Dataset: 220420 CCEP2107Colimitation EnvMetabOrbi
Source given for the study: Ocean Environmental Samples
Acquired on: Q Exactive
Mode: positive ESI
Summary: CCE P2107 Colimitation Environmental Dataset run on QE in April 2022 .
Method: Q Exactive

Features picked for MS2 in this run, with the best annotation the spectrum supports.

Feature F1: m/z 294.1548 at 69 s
262.129|100 <C11H20NO6+>; 138.055|38 <C7H8NO2+>; 244.118|36 <C11H18NO5+>; 144.066|26 <C6H10NO3+>; 111.044|24 <C6H7O2+>; 83.049|22 <C5H7O+>; 134.081|19 <C5H12NO3+>; 128.071|16 <C6H10NO2+>; 126.055|15 <C6H8NO2+>; 160.097|15 <C7H14NO3+>; 129.055|13 <C6H9O3+>; 148.076|12 <C9H10NO+>; 226.108|12 <C11H16NO4+>; 168.066|11; 124.076|11 <C7H10NO+>; 85.029|10 <C4H5O2+>; 196.061|10 <C9H10NO4+>; 196.097|9 <C10H14NO3+>; 142.086|9 <C7H12NO2+>; 98.060|9 <C5H8NO+>; 86.060|8 <C4H8NO+>; 110.060|8 <C6H8NO+>; 204.086|7; 174.113|7 <C8H16NO3+>; 146.081|7 <C6H12NO3+>; 184.097|7 <C9H14NO3+>; 186.076|7; 84.045|7 <C4H6NO+>; 99.044|7 <C5H7O2+>; 221.118|6; 170.082|6; 116.071|6 <C5H10NO2+>; 277.118|6; 82.065|6 <C5H8N+>; 152.071|6 <C8H10NO2+>; 96.045|6 <C5H6NO+>
Annotation?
C12H24NO7+; most likely C12H23NO7 as [M+H]+. No structure assigned. Likely class: Organooxygen compounds. (p = 0.95)

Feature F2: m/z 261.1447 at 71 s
125.071|100 <C6H9N2O+>; 167.082|32 <C8H11N2O2+>; 128.071|19 <C6H10NO2+>; 169.097|19 <C8H13N2O2+>; 149.071|19 <C8H9N2O+>; 170.081|17 <C8H12NO3+>; 219.134|13 <C9H19N2O4+>; 140.071|9 <C7H10NO2+>; 229.119|8 <C10H17N2O4+>; 201.124|8 <C9H17N2O3+>; 110.060|6 <C6H8NO+>; 86.060|5 <C4H8NO+>; 126.055|5 <C6H8NO2+>; 98.060|4; 243.132|3; 84.045|3; 139.086|3; 211.108|3; 187.108|3; 152.071|3; 99.044|2; 111.044|2; 151.087|2; 172.043|2; 114.055|2; 149.023|2; 171.113|1; 82.065|1; 83.049|1; 217.134|1; 216.139|1; 181.097|1; 243.080|1; 95.049|1; 173.095|1; 96.044|1
Which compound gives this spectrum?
C11H21N2O5+; most likely C11H20N2O5 as [M+H]+. No structure assigned. (p = 0.91)

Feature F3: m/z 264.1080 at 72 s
144.066|100 <C6H10NO3+>; 232.118|29; 111.044|25 <C6H7O2+>; 104.071|24 <C4H10NO2+>; 128.071|17 <C6H10NO2+>; 83.049|15 <C5H7O+>; 85.029|15 <C4H5O2+>; 129.055|13 <C6H9O3+>; 190.071|13 <C7H12NO5+>; 214.108|11; 146.081|10 <C6H12NO3+>; 86.060|9 <C4H8NO+>; 110.060|7 <C6H8NO+>; 84.045|7 <C4H6NO+>; 196.097|5; 246.115|4; 218.118|4; 172.060|4; 155.034|3; 87.044|3; 98.060|3; 126.055|3; 103.039|2; 134.081|2; 154.050|2; 170.081|2; 152.071|2; 236.092|2; 204.102|2; 154.087|2; 125.060|2; 99.044|2; 246.152|2; 247.110|2; 218.082|2; 164.070|1
What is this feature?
Ion formula C10H18NO7+; adduct and structure open. (p = 0.94)

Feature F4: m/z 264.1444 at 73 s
144.066|100 <C6H10NO3+>; 232.118|30 <C10H18NO5+>; 111.044|29 <C6H7O2+>; 104.071|27 <C4H10NO2+>; 128.071|18 <C6H10NO2+>; 83.049|17 <C5H7O+>; 129.055|16 <C6H9O3+>; 190.071|15 <C7H12NO5+>; 85.029|15 <C4H5O2+>; 146.081|11 <C6H12NO3+>; 214.107|11 <C10H16NO4+>; 86.060|9 <C4H8NO+>; 110.060|8 <C6H8NO+>; 84.045|6 <C4H6NO+>; 196.097|6 <C10H14NO3+>; 87.044|5 <C4H7O2+>; 246.113|5; 126.055|3; 172.061|3; 134.081|3; 155.034|3; 99.044|3; 125.060|2; 220.133|2; 236.092|2; 98.060|2; 204.102|2; 218.119|2; 154.087|2; 202.123|2; 109.064|2; 214.072|2; 232.081|2; 170.081|2; 142.087|2; 246.151|2
Identity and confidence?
C11H22NO6+; most likely C11H21NO6 as [M+H]+. No structure assigned. (p = 0.95)

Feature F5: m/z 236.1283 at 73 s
236.128|100 <C13H18NO3+ (precursor)>; 218.117|7 <C13H16NO2+>; 88.076|3 <C4H10NO+>; 146.081|3 <C6H12NO3+>; 176.106|3; 218.082|2; 190.123|2 <C12H16NO+>; 168.066|2 <C8H10NO3+>; 190.087|2 <C11H12NO2+>; 126.055|2 <C6H8NO2+>; 132.102|2 <C6H14NO2+>; 192.101|1 <C11H14NO2+>; 204.123|1; 141.055|1 <C7H9O3+>; 86.060|1 <C4H8NO+>; 162.091|1 <C10H12NO+>; 113.059|1 <C6H9O2+>; 218.155|1; 111.044|1 <C6H7O2+>; 121.076|1; 100.076|1 <C5H10NO+>; 122.060|1 <C7H8NO+>; 99.044|1 <C5H7O2+>; 186.076|1; 159.066|1; 201.076|1; 200.107|1 <C13H14NO+>; 102.055|1 <C4H8NO2+>; 127.039|1 <C6H7O3+>; 219.114|1; 218.136|1; 138.054|1 <C7H8NO2+>; 97.028|1 <C5H5O2+>; 110.060|1 <C6H8NO+>; 204.104|1; 174.128|1 <C12H16N+>
Which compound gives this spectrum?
Ion formula C13H18NO3+; adduct and structure open. (p = 0.99)

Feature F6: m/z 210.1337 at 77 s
87.044|100 <C4H7O2+>; 99.044|32 <C5H7O2+>; 83.049|31 <C5H7O+>; 129.055|27 <C6H9O3+>; 111.044|25 <C6H7O2+>; 85.029|22 <C4H5O2+>; 85.065|18 <C5H9O+>; 143.070|15 <C7H11O3+>; 161.081|12 <C7H13O4+>; 113.060|11 <C6H9O2+>; 115.075|9 <C6H11O2+>; 192.101|7; 101.060|6 <C5H9O2+>; 192.065|5; 164.107|3; 75.044|2; 164.070|2; 150.091|2; 89.060|2; 174.091|2; 182.081|2; 178.086|2; 192.138|2; 103.039|2; 166.086|1; 117.055|1; 115.039|1; 150.055|1; 86.060|1; 182.117|1; 128.071|1; 148.112|1; 143.034|1; 168.066|1; 160.096|1; 122.060|1
What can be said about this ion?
C8H20NO5+; most likely C8H16O5 as [M+NH4]+. No structure assigned. (p = 0.97)

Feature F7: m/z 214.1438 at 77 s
214.144|100 <C11H20NO3+ (precursor)>; 182.118|42 <C10H16NO2+>; 164.107|28 <C10H14NO+>; 140.107|11 <C8H14NO+>; 197.117|8 <C11H17O3+>; 196.060|6; 122.097|5 <C8H12N+>; 196.133|5 <C11H18NO2+>; 94.065|5 <C6H8N+>; 196.097|5; 154.086|4 <C8H12NO2+>; 168.065|4; 136.112|4 <C9H14N+>; 154.050|3; 179.107|3 <C11H15O2+>; 146.097|3 <C10H12N+>; 100.112|3 <C6H14N+>; 168.102|2 <C9H14NO2+>; 173.071|2; 141.000|2; 140.070|2 <C7H10NO2+>; 164.034|2; 154.123|2 <C9H16NO+>; 111.044|2 <C6H7O2+>; 178.087|2; 124.076|2; 136.040|2; 81.070|2; 138.091|2; 201.067|2; 88.076|2; 95.049|2; 151.075|2; 133.101|1; 150.055|1; 178.123|1
Which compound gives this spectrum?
C11H20NO3+; most likely C11H19NO3 as [M+H]+. No structure assigned. (p = 0.85)

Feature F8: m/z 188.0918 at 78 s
128.071|100 <C6H10NO2+>; 170.081|35 <C8H12NO3+>; 111.044|29 <C6H7O2+>; 126.055|27 <C6H8NO2+>; 84.045|27 <C4H6NO+>; 188.094|23; 110.060|23 <C6H8NO+>; 146.081|17 <C6H12NO3+>; 106.086|15 <C4H12NO2+>; 83.049|15 <C5H7O+>; 100.076|15 <C5H10NO+>; 82.065|9 <C5H8N+>; 88.076|8 <C4H10NO+>; 86.060|8 <C4H8NO+>; 142.086|7 <C7H12NO2+>; 97.028|6 <C5H5O2+>; 99.044|6 <C5H7O2+>; 112.076|6 <C6H10NO+>; 114.055|6 <C5H8NO2+>; 83.086|6 <C6H11+>; 129.054|5 <C6H9O3+>; 98.060|5 <C5H8NO+>; 124.076|5 <C7H10NO+>; 152.071|5 <C8H10NO2+>; 171.065|4 <C8H11O4+>; 125.060|4; 156.066|4; 97.065|4; 85.029|4; 111.081|4; 102.055|4; 153.091|3; 100.039|3; 170.117|3; 96.044|3; 95.049|3
Which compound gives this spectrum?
Ion formula C8H14NO4+; adduct and structure open. Possibly formed in the source. (p = 1.00)

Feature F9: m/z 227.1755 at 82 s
100.112|100 <C6H14N+>; 227.176|49 <C12H23N2O2+ (precursor)>; 209.165|34 <C12H21N2O+>; 83.086|4; 167.107|3; 169.086|3; 209.094|2; 181.099|2; 139.087|2; 117.139|2; 109.065|2; 149.096|2; 121.101|1; 209.131|1; 182.081|1; 96.081|1; 191.107|1; 150.092|1; 210.076|1
What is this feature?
Ion formula C12H23N2O2+; adduct and structure open. (p = 1.00)

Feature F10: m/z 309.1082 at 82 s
309.108|100 <C14H17N2O6+ (precursor)>; 291.098|35 <C14H15N2O5+>; 273.087|33 <C14H13N2O4+>; 193.072|21; 126.055|17 <C6H8NO2+>; 161.046|15; 131.070|11 <C6H11O3+>; 255.077|10 <C14H11N2O3+>; 291.134|9; 232.081|8 <C9H14NO6+>; 232.118|7; 140.071|7 <C7H10NO2+>; 111.044|5 <C6H7O2+>; 277.147|4; 84.045|4 <C4H6NO+>; 245.093|4; 263.104|4 <C13H15N2O4+>; 214.070|4 <C9H12NO5+>; 247.108|3 <C13H15N2O3+>; 129.055|3 <C6H9O3+>; 83.049|3 <C5H7O+>; 85.029|3 <C4H5O2+>; 219.077|2 <C11H11N2O3+>; 292.121|2; 104.071|2 <C4H10NO2+>; 273.118|2; 154.050|2 <C7H8NO3+>; 104.034|2 <C3H6NO3+>; 99.044|2 <C5H7O2+>; 87.044|2 <C4H7O2+>; 196.060|2 <C9H10NO4+>; 148.098|2; 144.066|2 <C6H10NO3+>; 218.068|2; 277.082|2 <C13H13N2O5+>; 112.048|2
Identity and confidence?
Ion formula C14H17N2O6+; adduct and structure open. (p = 0.99).
Possible structures for C14H16N2O6 [M+H]+ (probability): Indicaxanthin, O=C([O-])C1=CC(=CC=[N+]2CCCC2C(=O)O)CC(C(=O)O)N1, p=0.10 | other, p=0.90

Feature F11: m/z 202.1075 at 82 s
99.044|100 <C5H7O2+>; 125.060|44 <C7H9O2+>; 111.044|43 <C6H7O2+>; 83.049|39 <C5H7O+>; 142.086|35 <C7H12NO2+>; 84.045|27 <C4H6NO+>; 126.055|23 <C6H8NO2+>; 128.071|20 <C6H10NO2+>; 97.065|19 <C6H9O+>; 124.076|19 <C7H10NO+>; 110.060|17 <C6H8NO+>; 100.076|15 <C5H10NO+>; 143.071|15 <C7H11O3+>; 202.107|14 <C9H16NO4+ (precursor)>; 166.086|12 <C9H12NO2+>; 184.097|12 <C9H14NO3+>; 170.081|11 <C8H12NO3+>; 152.071|11 <C8H10NO2+>; 98.060|8 <C5H8NO+>; 96.081|8 <C6H10N+>; 184.076|6; 82.066|5 <C5H8N+>; 140.071|5 <C7H10NO2+>; 86.060|4 <C4H8NO+>; 114.055|4; 75.044|4; 113.060|3; 142.159|3; 167.070|3; 112.076|3; 167.107|3; 79.055|3; 156.066|3; 184.169|3; 185.081|3; 98.097|3
Annotation?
Ion formula C9H16NO4+; adduct and structure open. Possibly formed in the source. (p = 1.00)

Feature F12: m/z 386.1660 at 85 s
155.034|100 <C7H7O4+>; 173.045|40 <C7H9O5+>; 85.029|21 <C4H5O2+>; 113.023|17 <C5H5O3+>; 111.044|16 <C6H7O2+>; 127.039|12 <C6H7O3+>; 99.044|10 <C5H7O2+>; 83.049|10 <C5H7O+>; 131.034|9 <C5H7O4+>; 87.044|9 <C4H7O2+>; 191.055|8 <C7H11O6+>; 159.029|7 <C6H7O5+>; 159.065|6 <C7H11O4+>; 97.028|5 <C5H5O2+>; 129.055|5 <C6H9O3+>; 145.050|5 <C6H9O4+>; 95.013|5 <C5H3O2+>; 369.126|4; 75.044|4; 351.113|4; 123.007|3; 101.060|3; 117.055|3; 141.055|3; 368.099|3; 173.081|2; 386.161|2; 143.071|2; 139.039|2; 115.039|2; 351.073|2; 169.050|2; 333.098|2; 141.019|2; 81.034|2; 143.034|2
What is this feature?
C14H28NO11+; most likely C14H24O11 as [M+NH4]+. No structure assigned. Likely class: Organooxygen compounds. (p = 1.00)

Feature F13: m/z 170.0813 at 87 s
128.071|100 <C6H10NO2+>; 111.044|73 <C6H7O2+>; 83.049|30 <C5H7O+>; 110.060|23 <C6H8NO+>; 152.071|16 <C8H10NO2+>; 170.081|14 <C8H12NO3+ (precursor)>; 82.065|13 <C5H8N+>; 84.045|12 <C4H6NO+>; 86.060|9 <C4H8NO+>; 98.060|8 <C5H8NO+>; 124.076|7 <C7H10NO+>; 96.044|6 <C5H6NO+>; 100.076|4 <C5H10NO+>; 126.055|4 <C6H8NO2+>; 112.112|4; 152.144|4; 138.055|4 <C7H8NO2+>; 138.092|4; 114.055|3; 110.097|2; 142.087|2; 97.029|2; 96.081|2; 152.107|2; 125.060|2; 153.055|2; 127.050|2; 84.081|2; 152.045|1; 93.034|1; 153.030|1; 112.076|1
Which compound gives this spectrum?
Ion formula C8H12NO3+; adduct and structure open. Possibly formed in the source. (p = 1.00)

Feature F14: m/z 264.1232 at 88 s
264.124|100 <C14H18NO4+ (precursor)>; 126.055|16 <C6H8NO2+>; 128.071|14 <C6H10NO2+>; 214.108|11 <C10H16NO4+>; 232.118|11; 84.045|8 <C4H6NO+>; 246.112|8 <C14H16NO3+>; 220.134|4 <C13H18NO2+>; 146.081|4 <C6H12NO3+>; 218.118|4 <C13H16NO2+>; 110.060|3 <C6H8NO+>; 109.029|3 <C6H5O2+>; 152.071|3 <C8H10NO2+>; 169.050|3 <C8H9O4+>; 111.044|3 <C6H7O2+>; 137.023|3 <C7H5O3+>; 182.080|3; 196.097|3 <C10H14NO3+>; 179.034|3 <C9H7O4+>; 83.049|3 <C5H7O+>; 211.060|3; 154.050|2 <C7H8NO3+>; 100.076|2 <C5H10NO+>; 192.052|2; 140.071|2 <C7H10NO2+>; 142.086|2 <C7H12NO2+>; 85.029|2 <C4H5O2+>; 114.055|2 <C5H8NO2+>; 232.081|2; 247.108|2; 200.091|2 <C9H14NO4+>; 246.151|2; 127.039|2 <C6H7O3+>; 178.086|2 <C10H12NO2+>; 170.081|2 <C8H12NO3+>; 202.123|2 <C13H16NO+>
What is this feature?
Ion formula C14H18NO4+; adduct and structure open. (p = 0.99)

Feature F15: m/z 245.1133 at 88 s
203.103|100 <C8H15N2O4+>; 144.066|27 <C6H10NO3+>; 185.092|23 <C8H13N2O3+>; 88.076|8 <C4H10NO+>; 181.097|8 <C9H13N2O2+>; 99.044|8 <C5H7O2+>; 186.077|8 <C8H12NO4+>; 136.039|7 <C7H6NO2+>; 140.071|7 <C7H10NO2+>; 227.102|5; 168.065|5 <C8H10NO3+>; 199.108|4 <C9H15N2O3+>; 153.066|3; 138.055|3; 116.071|3; 102.055|3; 110.060|3; 125.071|2; 154.050|2; 227.141|2; 142.032|2; 157.098|2; 84.045|2; 140.107|2; 200.092|1; 128.071|1; 97.029|1; 95.049|1; 182.081|1; 126.055|1; 184.007|1; 83.049|1; 109.065|1; 111.044|1; 86.060|1; 200.109|1
Which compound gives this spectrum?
Ion formula C10H17N2O5+; adduct and structure open. (p = 1.00)

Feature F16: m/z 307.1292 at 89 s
307.130|100 <C15H19N2O5+ (precursor)>; 289.118|26 <C15H17N2O4+>; 85.028|5 <C4H5O2+>; 261.124|4 <C14H17N2O3+>; 245.129|4 <C14H17N2O2+>; 271.108|4 <C15H15N2O3+>; 111.044|3 <C6H7O2+>; 83.049|2 <C5H7O+>; 152.071|2 <C8H10NO2+>; 116.070|2 <C5H10NO2+>; 247.108|2 <C13H15N2O3+>; 243.113|2 <C14H15N2O2+>; 289.148|2; 289.085|2; 263.139|2 <C14H19N2O3+>; 214.107|2 <C10H16NO4+>; 99.044|2 <C5H7O2+>; 129.055|2 <C6H9O3+>; 110.060|1 <C6H8NO+>; 138.055|1 <C7H8NO2+>; 87.044|1 <C4H7O2+>; 125.060|1 <C7H9O2+>; 290.103|1 <C15H16NO5+>; 170.081|1 <C8H12NO3+>; 244.119|1; 202.088|1; 126.055|1 <C6H8NO2+>; 161.081|1 <C7H13O4+>; 121.065|1 <C8H9O+>; 213.076|1 <C10H13O5+>; 130.086|1 <C6H12NO2+>; 218.119|1; 275.130|1; 151.075|1; 262.129|1; 229.121|1
Identity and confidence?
Ion formula C15H19N2O5+; adduct and structure open. (p = 0.97)

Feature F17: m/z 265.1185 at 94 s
265.119|100 <C13H17N2O4+ (precursor)>; 247.108|28 <C13H15N2O3+>; 188.092|14 <C8H14NO4+>; 126.055|10 <C6H8NO2+>; 219.114|8 <C12H15N2O2+>; 229.098|7 <C13H13N2O2+>; 170.081|5 <C8H12NO3+>; 191.118|5 <C11H15N2O+>; 237.123|4 <C12H17N2O3+>; 174.079|4 <C10H10N2O+•>; 203.118|3 <C12H15N2O+>; 111.044|3 <C6H7O2+>; 175.087|3 <C10H11N2O+>; 173.108|3 <C11H13N2+>; 220.117|3; 174.115|2; 221.129|2 <C12H17N2O2+>; 84.044|2 <C4H6NO+>; 128.071|2 <C6H10NO2+>; 248.091|2 <C13H14NO4+>; 201.102|2 <C12H13N2O+>; 87.044|2 <C4H7O2+>; 187.087|2 <C11H11N2O+>; 247.135|2; 99.044|1 <C5H7O2+>; 175.123|1 <C11H15N2+>; 85.029|1 <C4H5O2+>; 197.081|1 <C10H13O4+>; 179.082|1 <C9H11N2O2+>; 248.129|1; 202.087|1 <C12H12NO2+>; 83.049|1 <C5H7O+>; 247.069|1; 233.121|1; 104.968|1; 107.085|1
Annotation?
Ion formula C13H17N2O4+; adduct and structure open. (p = 0.99)

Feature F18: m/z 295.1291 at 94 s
295.130|100 <C14H19N2O5+ (precursor)>; 277.119|24 <C14H17N2O4+>; 218.103|18 <C9H16NO5+>; 200.092|11 <C9H14NO4+>; 126.055|10 <C6H8NO2+>; 259.108|6 <C14H15N2O3+>; 277.082|6; 182.082|5 <C9H12NO3+>; 249.124|5 <C13H17N2O3+>; 251.139|5 <C13H19N2O3+>; 260.092|5 <C14H14NO4+>; 233.129|5 <C13H17N2O2+>; 278.104|4; 158.081|4 <C7H12NO3+>; 140.071|4 <C7H10NO2+>; 231.114|4 <C13H15N2O2+>; 277.148|3; 127.039|3 <C6H7O3+>; 120.081|3 <C8H10N+>; 232.097|3 <C13H14NO3+>; 138.055|3 <C7H8NO2+>; 221.093|3 <C11H13N2O3+>; 205.098|2 <C11H13N2O2+>; 111.044|2 <C6H7O2+>; 235.110|2; 188.107|2 <C12H14NO+>; 278.068|2; 161.096|2 <C11H13O+>; 83.049|2 <C5H7O+>; 141.055|2 <C7H9O3+>; 168.066|2 <C8H10NO3+>; 250.072|2; 278.141|2; 123.080|2 <C8H11O+>; 217.099|2; 232.060|2 <C12H10NO4+>
Which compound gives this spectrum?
Ion formula C14H19N2O5+; adduct and structure open. (p = 1.00)
